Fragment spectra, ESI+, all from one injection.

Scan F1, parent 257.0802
135.0440   46 C8H7O2+,
163.0390   874 C9H7O3+,
164.0424   88,
211.0757   30,
229.0859   1000 C14H13O3+,
230.0892   177,
257.0805   506 precursor
Annotation: The ion is C15H13O4+. Confidence 1.00. RT 2.5 min.

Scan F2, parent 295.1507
67.0547   84 C5H7+,
69.0703   79 C5H9+,
71.0495   71 C4H7O+,
79.0545   82 C6H7+,
81.0700   149 C6H9+,
83.0856   111 C6H11+,
85.0286   88 C4H5O2+,
85.0648   141 C5H9O+,
91.0543   88 C7H7+,
93.0699   128 C7H9+,
95.0491   70 C6H7O+,
95.0856   87 C7H11+,
105.0698   70 C8H9+,
107.0491   87 C7H7O+,
107.0857   124 C8H11+,
109.1011   109 C8H13+,
121.1011   252 C9H13+,
123.0804   82 C8H11O+,
131.0855   106 C10H11+,
139.1119   113 C9H15O+,
147.0440   69 C9H7O2+,
149.0961   132 C10H13O+,
151.0388   68 C8H7O3+,
167.1064   152 C10H15O2+,
177.0910   67 C11H13O2+,
185.1173   80 C10H17O3+,
195.1012   108 C11H15O3+,
209.1172   126 C12H17O3+,
213.1115   552 C11H17O4+,
214.1148   103,
227.1280   65 C12H19O4+,
231.1405   146,
259.1161   206,
271.0851   86,
277.1420   130 C14H22NaO4+,
295.1514   1000 precursor
Annotation: The ion is C14H24NaO5+. Another ion of the same compound would help confirm this. Confidence 0.94. RT 2.7 min.

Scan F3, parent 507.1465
69.0338   34,
85.0285   96 C4H5O2+,
97.0284   35,
107.0491   569 C7H7O+,
108.0526   40,
127.0388   31,
137.0596   63 C8H9O2+,
147.0437   44 C9H7O2+,
163.0388   91 C9H7O3+,
174.0551   31,
177.0522   1000 C8H10NaO3+,
178.0555   81,
179.0314   106 C7H8NaO4+,
221.0419   58 C9H10NaO5+,
229.0861   66 C14H13O3+,
239.0525   975 C9H12NaO6+,
240.0555   83,
257.0806   122 C15H13O4+,
258.0838   30,
285.1327   33,
344.1130   683,
345.1163   195,
346.1181   38,
507.1469   667 precursor
Annotation: Ion C22H28NaO12+, likely [M+Na]+ of C22H28O12; structure open. Confidence 0.95. RT 2.6 min.

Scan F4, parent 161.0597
55.0184   30 C3H3O+,
55.0548   51,
56.9653   62,
57.0704   34,
67.0545   30,
69.0338   123 C4H5O+,
69.0702   306,
79.0543   52 C6H7+,
83.0857   123,
84.9597   49,
91.0543   158 C7H7+,
103.0543   55 C8H7+,
105.0699   335 C8H9+,
106.0732   26,
107.0491   42 C7H7O+,
113.9638   61,
114.9709   22,
115.0542   86 C9H7+,
117.0698   120 C9H9+,
118.0413   60 C8H6O+•,
119.0856   68,
128.0619   31,
131.0490   22 C9H7O+,
131.9743   36,
133.0647   399 C9H9O+,
133.1010   69,
134.0683   42,
137.9869   36,
138.0243   26,
138.9859   40,
143.0857   121,
144.0656   27,
146.0362   299 C9H6O2+•,
147.0399   28,
149.0120   22,
161.0598   1000 precursor
Annotation: The ion is C10H9O2+. Confidence 1.00. RT 2.6 min.

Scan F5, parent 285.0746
81.0336   30,
107.0494   32,
119.0492   36,
121.0283   144 C7H5O2+,
122.0317   143,
123.0439   36,
126.0107   44,
135.0438   47 C8H7O2+,
163.0390   863 C9H7O3+,
164.0422   91,
167.0340   117 C8H7O4+,
181.0656   40,
211.0757   31,
229.0859   1000 C14H13O3+,
230.0893   153,
253.0861   44,
257.0806   443 C15H13O4+,
258.0839   68,
285.0755   283 precursor
Annotation: The ion is C16H13O5+. Class: Isoflavonoids. Confidence 1.00. RT 2.5 min.

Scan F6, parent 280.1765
55.0547   62 C4H7+,
67.0546   45 C5H7+,
69.0338   35,
81.0700   39,
83.0856   87 C6H11+,
97.1012   364 C7H13+,
107.0855   110 C8H11+,
125.0961   569 C8H13O+,
126.0994   55,
135.0804   53 C9H11O+,
143.1067   41 C8H15O2+,
153.0910   52 C9H13O2+,
163.0390   45,
164.0706   73 C9H10NO2+,
171.1016   154 C9H15O3+,
182.0812   220 C9H12NO3+,
189.1121   673 C9H17O4+,
190.1154   75,
227.1279   1000 C12H19O4+,
228.1312   151,
235.1326   52,
245.1382   815 C12H21O5+,
246.1416   120,
263.1272   247
Annotation: The ion is C12H26NO6+. Confidence 1.00. RT 2.6 min.

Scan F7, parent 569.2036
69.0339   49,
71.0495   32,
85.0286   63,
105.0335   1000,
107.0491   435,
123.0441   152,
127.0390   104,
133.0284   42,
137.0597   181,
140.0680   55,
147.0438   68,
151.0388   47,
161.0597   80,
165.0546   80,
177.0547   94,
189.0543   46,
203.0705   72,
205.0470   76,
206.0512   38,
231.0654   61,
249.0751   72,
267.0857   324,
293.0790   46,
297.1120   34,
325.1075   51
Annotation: Unknown. RT 2.6 min.

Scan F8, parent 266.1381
69.0339   102 C4H5O+,
71.0858   132 C5H11+,
81.0337   100 C5H5O+,
81.0701   82 C6H9+,
85.0285   131 C4H5O2+,
91.0543   69 C7H7+,
93.0698   111 C7H9+,
95.0491   81 C6H7O+,
96.0443   153,
97.0284   205 C5H5O2+,
99.0802   92 C6H11O+,
105.0335   1000 C7H5O+,
105.0698   72 C8H9+,
107.0493   107 C7H7O+,
107.0857   64 C8H11+,
110.0602   84,
121.0282   88 C7H5O2+,
121.0649   137 C8H9O+,
121.1013   73 C9H13+,
123.0440   104 C7H7O2+,
135.0803   81 C9H11O+,
145.1006   66 C11H13+,
149.0598   124 C9H9O2+,
157.1008   69 C12H13+,
159.0812   86 C11H11O+,
167.0697   67 C9H11O3+,
191.1060   79 C12H15O2+,
199.0637   119,
203.1066   181 C13H15O2+,
217.0734   83,
221.1161   69 C13H17O3+,
231.1014   75 C14H15O3+,
231.1590   66,
243.0540   151,
249.1117   274 C14H17O4+,
266.1387   473 precursor
Annotation: Ion C14H20NO4+, likely [M+NH4]+ of C14H16O4; structure open. Confidence 0.84. RT 2.5 min.

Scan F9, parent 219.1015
81.0701   39 C6H9+,
129.0699   126 C10H9+,
131.0490   29,
131.0855   255 C10H11+,
132.0886   32,
137.0598   36,
141.0698   136 C11H9+,
157.0649   152 C11H9O+,
158.0727   67,
159.0805   271 C11H11O+,
159.1164   30,
160.0844   33,
169.0646   113 C12H9O+,
170.0724   59,
174.0676   384 C11H10O2+•,
175.0746   132 C11H11O2+,
186.0675   105 C12H10O2+•,
189.0910   964 C12H13O2+,
190.0944   155,
191.1065   84 C12H15O2+,
201.0909   379 C13H13O2+,
202.0946   59,
219.1016   1000 precursor
Annotation: The ion is C13H15O3+. Confidence 1.00. RT 2.6 min.

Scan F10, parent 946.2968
85.0285   42 C4H5O2+,
107.0491   134 C7H7O+,
163.0389   172 C9H7O3+,
167.0339   459 C8H7O4+,
181.0494   31,
209.0444   97 C10H9O5+,
229.0858   175 C14H13O3+,
257.0806   458 C15H13O4+,
258.0838   59,
285.0752   192 C16H13O5+,
303.0856   1000 C16H15O6+,
304.0889   148
Annotation: Ion C44H52NO22+, likely [2M+NH4]+ of C22H24O11; structure open. Class: Flavonoids. Another ion of the same compound would help confirm this. Confidence 0.91. RT 2.5 min.

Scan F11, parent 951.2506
185.0420   71 C6H10NaO5+,
325.0677   182 C16H14NaO6+,
351.0688   108 C14H16NaO9+,
487.1211   1000,
488.1242   220
Annotation: Ion C44H48NaO22+, likely [2M+Na]+ of C22H24O11; structure open. Class: Flavonoids. Another ion of the same compound would help confirm this. Confidence 0.92. RT 2.5 min.

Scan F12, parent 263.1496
55.0547   196 C4H7+,
57.0340   68 C3H5O+,
67.0546   180 C5H7+,
69.0338   70 C4H5O+,
69.0702   43 C5H9+,
75.0265   30,
79.0544   64 C6H7+,
81.0700   77 C6H9+,
83.0856   230 C6H11+,
87.0264   36,
93.0699   61 C7H9+,
97.1012   792 C7H13+,
98.1044   51,
103.0212   301,
107.0855   203 C8H11+,
109.1012   265 C8H13+,
125.0961   1000 C8H13O+,
126.0994   98,
135.0804   106 C9H11O+,
143.1066   76 C8H15O2+,
153.0910   79 C9H13O2+,
155.1066   52,
159.0839   144,
166.0866   33,
171.1015   191 C9H15O3+,
173.1174   115,
189.1120   880 C9H17O4+,
190.1156   95,
227.1278   926 C12H19O4+,
228.1310   144,
229.1434   206,
245.1382   526 C12H21O5+,
246.1420   97
Annotation: C12H22O6, [M+H]+: MG 9:1;O2 or an isomer (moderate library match). (monoacylglycerol). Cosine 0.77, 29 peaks. RT 2.6 min.

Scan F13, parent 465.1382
85.0285   175 C4H5O2+,
97.0284   54 C5H5O2+,
107.0491   385 C7H7O+,
127.0389   36,
135.0439   31,
141.0546   30,
145.0494   32,
163.0390   505 C9H7O3+,
164.0423   45,
167.0339   1000 C8H7O4+,
168.0372   91,
181.0495   80 C9H9O4+,
209.0443   177 C10H9O5+,
229.0858   515 C14H13O3+,
230.0892   81,
257.0806   831 C15H13O4+,
258.0838   146,
285.0752   301 C16H13O5+,
286.0784   55,
303.0855   723 C16H15O6+,
304.0889   134
Annotation: Ion C22H25O11+, likely [M+H]+ of C22H24O11; structure open. Class: Flavonoids. Confidence 1.00. RT 2.5 min.

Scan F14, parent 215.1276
67.0546   116,
69.0702   41,
81.0700   88 C6H9+,
83.0493   42 C5H7O+,
91.0542   200 C7H7+,
93.0699   76 C7H9+,
95.0492   40 C6H7O+,
95.0856   34,
105.0699   125 C8H9+,
107.0855   165 C8H11+,
109.1012   299 C8H13+,
113.0597   32 C6H9O2+,
119.0855   48,
123.1168   60 C9H15+,
133.1011   1000 C10H13+,
134.1045   117,
143.0855   54,
151.1118   636 C10H15O+,
152.1152   75,
161.0961   204,
162.0994   31,
169.1224   70,
179.1067   211,
180.1100   34,
197.1170   67,
215.1278   329 precursor
Annotation: Formula C11H18O4, ion [M+H]+. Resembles 2-Undecenedioic acid (C(=CCCCCCCCC(=O)O)C(=O)O) but not peak for peak; possibly an isomer. Belongs to Lipids and lipid-like molecules > Fatty Acyls. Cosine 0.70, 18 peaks. RT 2.6 min.

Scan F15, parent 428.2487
57.0340   49 C3H5O+,
71.0494   513 C4H7O+,
75.0443   57 C3H7O2+,
83.0493   74 C5H7O+,
85.0285   1000 C4H5O2+,
86.0318   37,
97.0284   49 C5H5O2+,
111.0441   45 C6H7O2+,
127.0390   72 C6H7O3+,
129.0546   484 C6H9O3+,
130.0578   31,
145.0496   80 C6H9O4+,
147.0651   151 C6H11O4+,
151.0390   44 C8H7O3+,
164.0917   55 C6H14NO4+,
177.0547   31
Annotation: Ion C18H38NO10+, likely [M+NH4]+ of C18H34O10; structure open. Class: Fatty Acyls. Confidence 0.99. RT 2.6 min.
Ranked candidates for C18H34O10 [M+NH4]+: CCCCCCOC1OC(COC2OC(C)C(O)C(O)C2O)C(O)C(O)C1O (in silico) 0.06; CCCCCCOC1OC(CO)C(O)C(O)C1OC1OC(C)C(O)C(O)C1O 0.04; something else 0.90

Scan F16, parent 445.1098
71.0495   95 C4H7O+,
85.0285   176 C4H5O2+,
97.0285   46 C5H5O2+,
107.0492   1000 C7H7O+,
108.0524   78,
129.0312   36,
129.0545   64 C6H9O3+,
133.0260   84 C6H6NaO2+,
134.0340   35,
135.0417   148 C6H8NaO2+,
140.0684   34,
151.0390   56 C8H7O3+,
179.0315   553 C7H8NaO4+,
180.0350   39,
183.0265   110 C6H8NaO5+,
241.0834   43 C13H14NaO3+,
289.0674   47 C13H14NaO6+,
339.0697   46,
401.1205   86 C19H22NaO8+,
445.1090   819 precursor
Annotation: Ion C20H22NaO10+, likely [M+Na]+ of C20H22O10; structure open. Confidence 0.97. RT 2.5 min.

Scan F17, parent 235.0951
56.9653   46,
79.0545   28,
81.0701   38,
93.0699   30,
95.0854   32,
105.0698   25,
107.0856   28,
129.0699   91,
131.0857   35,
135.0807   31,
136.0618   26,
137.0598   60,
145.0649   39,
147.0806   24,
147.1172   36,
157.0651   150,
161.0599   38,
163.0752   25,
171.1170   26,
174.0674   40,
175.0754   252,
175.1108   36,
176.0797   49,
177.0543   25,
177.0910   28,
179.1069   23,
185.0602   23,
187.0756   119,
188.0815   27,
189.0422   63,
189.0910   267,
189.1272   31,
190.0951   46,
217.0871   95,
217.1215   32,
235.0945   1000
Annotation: Not annotated. RT 2.6 min.

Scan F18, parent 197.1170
55.0184   87 C3H3O+,
55.0547   59 C4H7+,
67.0546   289 C5H7+,
69.0702   91 C5H9+,
71.0495   50 C4H7O+,
79.0544   84 C6H7+,
81.0337   244 C5H5O+,
81.0700   233 C6H9+,
83.0493   90 C5H7O+,
83.0857   56 C6H11+,
85.0649   50 C5H9O+,
91.0542   419 C7H7+,
92.0576   38,
93.0699   136 C7H9+,
95.0491   124 C6H7O+,
95.0855   41 C7H11+,
97.0648   59 C6H9O+,
105.0699   281 C8H9+,
107.0855   257 C8H11+,
109.0648   89 C7H9O+,
109.1012   406 C8H13+,
110.1044   37,
117.0698   62 C9H9+,
119.0855   157 C9H11+,
123.1167   62 C9H15+,
133.1012   1000 C10H13+,
134.1045   117,
137.0597   111 C8H9O2+,
137.0961   75 C9H13O+,
143.0857   96 C11H11+,
151.1118   409 C10H15O+,
152.1155   60,
161.0961   308 C11H13O+,
179.1066   254 C11H15O2+,
182.0574   64,
197.1168   82 precursor
Annotation: The ion is C11H17O3+. Confidence 1.00. RT 2.6 min.
Ranked candidates for C11H16O3 [M+H]+: Loliolide, CC1(C)CC(O)CC2(C)OC(=O)C=C12 0.27; 1-oxacyclododec-9-ene-2,12-dione, O=C1CC=CCCCCCCC(=O)O1 0.04; something else 0.69

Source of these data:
Organism: Mus musculus
MS platform: Q Exactive
Study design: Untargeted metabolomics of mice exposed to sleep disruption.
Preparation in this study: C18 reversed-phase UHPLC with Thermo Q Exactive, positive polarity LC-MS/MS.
This injection: strain: C57BL/6N; treatment: sleep disruption (group not specified); method: C18 reversed-phase UHPLC, positive mode, Q Exactive
Study: ONR MouseStudy
Tags: Sleep disruption
